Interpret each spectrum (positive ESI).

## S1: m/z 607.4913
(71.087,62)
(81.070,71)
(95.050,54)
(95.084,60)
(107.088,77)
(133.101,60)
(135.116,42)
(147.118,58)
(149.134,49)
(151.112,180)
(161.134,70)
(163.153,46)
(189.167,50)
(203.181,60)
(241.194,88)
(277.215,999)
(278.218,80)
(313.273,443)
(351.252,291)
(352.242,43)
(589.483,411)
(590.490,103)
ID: Ion formula probably C37H67O6+. RT = 17.6 min.
Fragment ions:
  81.070: C6H9+
  95.050: C6H7O+
  95.084: C7H11+
  135.116: C10H15+
  147.118: C11H15+
  151.112: C10H15O+
  203.181: C15H23+
  241.194: C18H25+
  277.215: C18H29O2+
  313.273: C19H37O3+
  351.252: C21H35O4+
  589.483: C37H65O5+ (loss of H2O)

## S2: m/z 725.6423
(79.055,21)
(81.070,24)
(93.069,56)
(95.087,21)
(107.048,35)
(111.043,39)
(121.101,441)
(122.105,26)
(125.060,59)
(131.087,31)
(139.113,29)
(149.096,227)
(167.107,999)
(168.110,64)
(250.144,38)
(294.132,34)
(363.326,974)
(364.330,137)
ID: Not annotated. RT = 17.6 min

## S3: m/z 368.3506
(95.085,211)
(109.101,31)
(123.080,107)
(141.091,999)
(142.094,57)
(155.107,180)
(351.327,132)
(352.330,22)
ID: Ion formula probably C23H46NO2+. (p = 0.55). RT = 17.7 min.
Fragment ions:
  95.085: C7H11+
  123.080: C8H11O+
  141.091: C8H13O2+
  155.107: C9H15O2+
  351.327: C23H43O2+ (loss of NH3)

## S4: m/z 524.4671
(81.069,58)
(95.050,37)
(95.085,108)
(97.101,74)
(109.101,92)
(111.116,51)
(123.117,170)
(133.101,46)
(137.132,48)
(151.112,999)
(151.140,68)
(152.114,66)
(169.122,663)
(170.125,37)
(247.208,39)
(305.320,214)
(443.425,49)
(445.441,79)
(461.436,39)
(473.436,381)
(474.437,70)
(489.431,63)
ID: Ion C32H62NO4+, likely [M+NH4]+ of C32H58O4; structure open. (p = 0.99). RT = 17.7 min.
Fragment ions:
  81.069: C6H9+
  95.085: C7H11+
  97.101: C7H13+
  109.101: C8H13+
  111.116: C8H15+
  123.117: C9H15+
  137.132: C10H17+
  151.112: C10H15O+
  169.122: C10H17O2+
  305.320: C22H41+
  443.425: C31H55O+ (loss of CH7NO3)
  445.441: C31H57O+ (loss of CH5NO3)
  489.431: C32H57O3+ (loss of H2O + NH3)

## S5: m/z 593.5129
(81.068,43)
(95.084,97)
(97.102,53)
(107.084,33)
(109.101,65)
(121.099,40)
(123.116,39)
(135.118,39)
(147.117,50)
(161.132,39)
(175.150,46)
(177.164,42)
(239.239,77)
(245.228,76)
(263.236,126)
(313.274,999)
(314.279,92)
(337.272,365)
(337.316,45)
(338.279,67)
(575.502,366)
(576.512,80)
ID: Ion C37H69O5+, likely [M+H]+ of C37H68O5; structure open. (p = 0.98). RT = 17.7 min.
Fragment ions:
  81.068: C6H9+
  95.084: C7H11+
  97.102: C7H13+
  109.101: C8H13+
  147.117: C11H15+
  175.150: C13H19+
  177.164: C13H21+
  239.239: C16H31O+
  245.228: C18H29+
  263.236: C18H31O+
  313.274: C19H37O3+
  337.272: C21H37O3+
  575.502: C37H67O4+ (loss of H2O)

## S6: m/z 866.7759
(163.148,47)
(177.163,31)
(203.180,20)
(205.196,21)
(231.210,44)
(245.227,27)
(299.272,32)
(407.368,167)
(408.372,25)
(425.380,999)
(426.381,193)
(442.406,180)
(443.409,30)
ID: Unassigned. RT = 17.8 min

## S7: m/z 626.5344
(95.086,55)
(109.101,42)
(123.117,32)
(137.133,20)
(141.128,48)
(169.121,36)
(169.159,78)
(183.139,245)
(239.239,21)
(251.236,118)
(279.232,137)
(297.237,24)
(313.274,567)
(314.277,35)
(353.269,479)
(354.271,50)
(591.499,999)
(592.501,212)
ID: Ion formula probably C37H72NO6+. RT = 17.8 min.
Fragment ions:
  95.086: C7H11+
  109.101: C8H13+
  141.128: C9H17O+
  169.159: C11H21O+
  183.139: C11H19O2+
  251.236: C17H31O+
  279.232: C18H31O2+
  313.274: C19H37O3+
  353.269: C21H37O4+
  591.499: C37H67O5+ (loss of H2O + NH3)

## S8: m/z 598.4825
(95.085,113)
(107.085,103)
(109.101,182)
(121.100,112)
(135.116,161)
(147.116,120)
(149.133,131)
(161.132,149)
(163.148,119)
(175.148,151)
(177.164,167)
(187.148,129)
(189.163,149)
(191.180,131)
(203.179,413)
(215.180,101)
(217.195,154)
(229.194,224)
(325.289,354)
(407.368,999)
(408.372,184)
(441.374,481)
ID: Ion C38H64NO4+, likely [M+NH4]+ of C38H60O4; structure open. (p = 0.92). RT = 17.9 min.
Fragment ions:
  95.085: C7H11+
  107.085: C8H11+
  109.101: C8H13+
  135.116: C10H15+
  147.116: C11H15+
  163.148: C12H19+
  175.148: C13H19+
  177.164: C13H21+
  187.148: C14H19+
  189.163: C14H21+
  191.180: C14H23+
  203.179: C15H23+
  215.180: C16H23+
  217.195: C16H25+
  229.194: C17H25+
  325.289: C24H37+
  407.368: C30H47+ (loss of C8H17NO4)
  441.374: C30H49O2+ (loss of C8H15NO2)

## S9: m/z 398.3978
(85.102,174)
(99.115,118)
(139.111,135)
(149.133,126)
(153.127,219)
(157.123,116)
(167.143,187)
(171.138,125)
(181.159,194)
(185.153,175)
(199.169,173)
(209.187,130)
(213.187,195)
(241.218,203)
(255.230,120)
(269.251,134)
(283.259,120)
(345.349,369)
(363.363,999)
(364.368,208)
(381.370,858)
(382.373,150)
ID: Ion C25H52NO2+, likely [M+NH4]+ of C25H48O2; structure open. (p = 0.85). RT = 17.9 min.
Fragment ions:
  85.102: C6H13+
  99.115: C7H15+
  139.111: C9H15O+
  153.127: C10H17O+
  157.123: C9H17O2+
  167.143: C11H19O+
  171.138: C10H19O2+
  181.159: C12H21O+
  185.153: C11H21O2+
  199.169: C12H23O2+ (loss of C13H29N)
  241.218: C15H29O2+ (loss of C10H23N)
  255.230: C16H31O2+ (loss of C9H21N)
  345.349: C25H45+ (loss of 2 H2O + NH3)
  363.363: C25H47O+ (loss of H2O + NH3)
  381.370: C25H49O2+ (loss of NH3)

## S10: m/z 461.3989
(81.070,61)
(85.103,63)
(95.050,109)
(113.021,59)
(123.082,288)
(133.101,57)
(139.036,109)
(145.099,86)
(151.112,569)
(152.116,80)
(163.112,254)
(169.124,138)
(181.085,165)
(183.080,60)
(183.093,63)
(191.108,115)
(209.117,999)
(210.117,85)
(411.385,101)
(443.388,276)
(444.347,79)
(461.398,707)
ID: Ion formula probably C30H53O3+. (p = 0.85). RT = 18.0 min.
Fragment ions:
  81.070: C6H9+
  95.050: C6H7O+
  113.021: C5H5O3+
  123.082: C8H11O+
  145.099: C11H13+
  151.112: C10H15O+
  163.112: C11H15O+
  181.085: C10H13O3+
  191.108: C12H15O2+
  209.117: C12H17O3+
  411.385: C26H51O3+ (loss of C4H2)
  443.388: C30H51O2+ (loss of H2O)
  461.398: C30H53O3+ precursor

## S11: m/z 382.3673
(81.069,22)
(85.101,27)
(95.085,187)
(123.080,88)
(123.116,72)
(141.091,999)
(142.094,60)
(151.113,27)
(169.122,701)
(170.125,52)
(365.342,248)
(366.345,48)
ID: Ion formula probably C24H48NO2+. (p = 0.73). RT = 18.0 min.
Fragment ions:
  95.085: C7H11+
  123.080: C8H11O+
  123.116: C9H15+
  141.091: C8H13O2+
  169.122: C10H17O2+
  365.342: C24H45O2+ (loss of NH3)

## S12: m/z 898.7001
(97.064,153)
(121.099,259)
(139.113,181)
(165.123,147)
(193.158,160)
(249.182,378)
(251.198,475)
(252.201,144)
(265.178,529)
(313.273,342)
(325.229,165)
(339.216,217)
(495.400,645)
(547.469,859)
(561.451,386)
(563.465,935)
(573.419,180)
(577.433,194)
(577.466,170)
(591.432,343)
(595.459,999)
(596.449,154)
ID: Not annotated. RT = 18.2 min

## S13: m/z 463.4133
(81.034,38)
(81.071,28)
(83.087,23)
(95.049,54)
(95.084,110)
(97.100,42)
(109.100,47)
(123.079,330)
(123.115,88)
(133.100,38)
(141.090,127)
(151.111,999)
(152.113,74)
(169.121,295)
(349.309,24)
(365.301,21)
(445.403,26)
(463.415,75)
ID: Ion formula probably C30H55O3+. (p = 0.65). RT = 18.2 min.
Fragment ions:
  95.049: C6H7O+
  95.084: C7H11+
  97.100: C7H13+
  109.100: C8H13+
  123.079: C8H11O+
  123.115: C9H15+
  141.090: C8H13O2+
  151.111: C10H15O+
  169.121: C10H17O2+
  463.415: C30H55O3+ precursor

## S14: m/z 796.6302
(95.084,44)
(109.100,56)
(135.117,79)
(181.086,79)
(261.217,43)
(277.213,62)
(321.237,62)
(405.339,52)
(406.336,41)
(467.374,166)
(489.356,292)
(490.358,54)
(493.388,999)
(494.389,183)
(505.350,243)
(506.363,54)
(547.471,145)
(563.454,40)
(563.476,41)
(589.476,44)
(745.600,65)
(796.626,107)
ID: No annotation. RT = 18.3 min

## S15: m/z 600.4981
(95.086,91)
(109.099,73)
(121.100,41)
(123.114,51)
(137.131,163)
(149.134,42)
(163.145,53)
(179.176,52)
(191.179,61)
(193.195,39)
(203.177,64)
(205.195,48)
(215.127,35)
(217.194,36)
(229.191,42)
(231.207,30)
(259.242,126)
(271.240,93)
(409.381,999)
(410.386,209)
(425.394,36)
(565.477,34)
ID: Ion C38H66NO4+, likely [M+NH4]+ of C38H62O4; structure open. (p = 0.96). RT = 18.3 min.
Fragment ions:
  95.086: C7H11+
  109.099: C8H13+
  137.131: C10H17+
  191.179: C14H23+
  203.177: C15H23+
  205.195: C15H25+
  259.242: C19H31+
  271.240: C20H31+
  409.381: C30H49+ (loss of C8H17NO4)

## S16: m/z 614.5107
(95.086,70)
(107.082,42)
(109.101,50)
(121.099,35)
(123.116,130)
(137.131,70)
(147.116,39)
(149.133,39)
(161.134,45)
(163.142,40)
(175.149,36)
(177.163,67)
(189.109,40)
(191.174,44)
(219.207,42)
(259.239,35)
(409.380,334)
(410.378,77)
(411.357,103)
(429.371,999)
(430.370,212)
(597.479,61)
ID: The ion is C39H68NO4+. (p = 0.94). RT = 18.4 min.
Fragment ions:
  95.086: C7H11+
  109.101: C8H13+
  123.116: C9H15+
  137.131: C10H17+
  177.163: C13H21+
  409.380: C30H49+
  410.378: C29H48N+
  411.357: C29H47O+
  429.371: C29H49O2+ (loss of C10H19NO2)
  430.370: C28H48NO2+ (loss of C11H20O2)

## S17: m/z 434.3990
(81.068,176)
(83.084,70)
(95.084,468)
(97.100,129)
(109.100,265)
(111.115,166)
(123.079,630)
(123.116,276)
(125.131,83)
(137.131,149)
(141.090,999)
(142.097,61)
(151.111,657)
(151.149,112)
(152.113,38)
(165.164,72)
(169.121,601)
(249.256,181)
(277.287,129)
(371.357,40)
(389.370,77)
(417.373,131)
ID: Ion C28H52NO2+, likely [M+NH4]+ of C28H48O2; structure open. (p = 0.83). RT = 18.4 min.
Fragment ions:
  81.068: C6H9+
  83.084: C6H11+
  95.084: C7H11+
  97.100: C7H13+
  109.100: C8H13+
  111.115: C8H15+
  123.079: C8H11O+
  123.116: C9H15+
  125.131: C9H17+
  137.131: C10H17+
  141.090: C8H13O2+
  151.111: C10H15O+
  151.149: C11H19+
  165.164: C12H21+
  169.121: C10H17O2+
  249.256: C18H33+ (loss of C10H19NO2)
  277.287: C20H37+ (loss of C8H15NO2)
  417.373: C28H49O2+ (loss of NH3)

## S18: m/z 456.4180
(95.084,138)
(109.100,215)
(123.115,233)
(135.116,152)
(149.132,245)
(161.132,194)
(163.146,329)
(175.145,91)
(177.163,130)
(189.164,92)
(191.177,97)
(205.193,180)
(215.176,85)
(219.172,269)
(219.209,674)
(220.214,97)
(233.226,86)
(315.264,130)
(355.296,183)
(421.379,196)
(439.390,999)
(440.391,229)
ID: Ion C31H54NO+, likely [M+NH4]+ of C31H50O; structure open. (p = 0.90). RT = 18.5 min.
Fragment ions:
  95.084: C7H11+
  109.100: C8H13+
  123.115: C9H15+
  135.116: C10H15+
  163.146: C12H19+
  177.163: C13H21+
  189.164: C14H21+
  205.193: C15H25+
  219.172: C15H23O+
  219.209: C16H27+
  233.226: C17H29+
  315.264: C22H35O+ (loss of C9H19N)
  355.296: C25H39O+ (loss of C6H15N)
  421.379: C31H49+ (loss of H2O + NH3)
  439.390: C31H51O+ (loss of NH3)

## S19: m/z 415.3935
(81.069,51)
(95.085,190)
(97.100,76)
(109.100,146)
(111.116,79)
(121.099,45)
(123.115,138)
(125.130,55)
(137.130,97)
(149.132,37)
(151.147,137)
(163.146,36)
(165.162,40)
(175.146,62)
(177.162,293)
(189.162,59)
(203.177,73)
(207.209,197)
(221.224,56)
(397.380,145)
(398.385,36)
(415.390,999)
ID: Ion C29H51O+, likely [M+H]+ of C29H50O; structure open. (p = 0.82). RT = 18.5 min.
Fragment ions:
  81.069: C6H9+
  95.085: C7H11+
  97.100: C7H13+
  109.100: C8H13+
  111.116: C8H15+
  123.115: C9H15+
  125.130: C9H17+
  137.130: C10H17+
  151.147: C11H19+
  165.162: C12H21+
  175.146: C13H19+
  177.162: C13H21+
  189.162: C14H21+
  203.177: C15H23+
  207.209: C15H27+
  221.224: C16H29+ (loss of C13H22O)
  397.380: C29H49+ (loss of H2O)
  415.390: C29H51O+ precursor

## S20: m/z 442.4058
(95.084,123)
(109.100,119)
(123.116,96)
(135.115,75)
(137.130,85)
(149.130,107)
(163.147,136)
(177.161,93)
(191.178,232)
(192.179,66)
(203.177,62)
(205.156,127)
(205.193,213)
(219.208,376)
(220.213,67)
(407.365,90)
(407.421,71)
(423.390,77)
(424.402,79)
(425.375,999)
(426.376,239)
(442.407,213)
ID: Ion C30H52NO+, likely [M+NH4]+ of C30H48O; structure open. (p = 0.91). RT = 18.5 min.
Fragment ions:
  95.084: C7H11+
  109.100: C8H13+
  123.116: C9H15+
  135.115: C10H15+
  163.147: C12H19+
  191.178: C14H23+
  203.177: C15H23+
  205.156: C14H21O+
  205.193: C15H25+
  219.208: C16H27+
  407.365: C30H47+ (loss of H2O + NH3)
  425.375: C30H49O+ (loss of NH3)
  442.407: C30H52NO+ precursor

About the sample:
Organism: Euphorbia milii
Instrument: Maxis II q-TOF
Preparation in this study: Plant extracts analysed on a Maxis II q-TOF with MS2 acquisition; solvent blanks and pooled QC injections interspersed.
Study: Various plant parts
Repository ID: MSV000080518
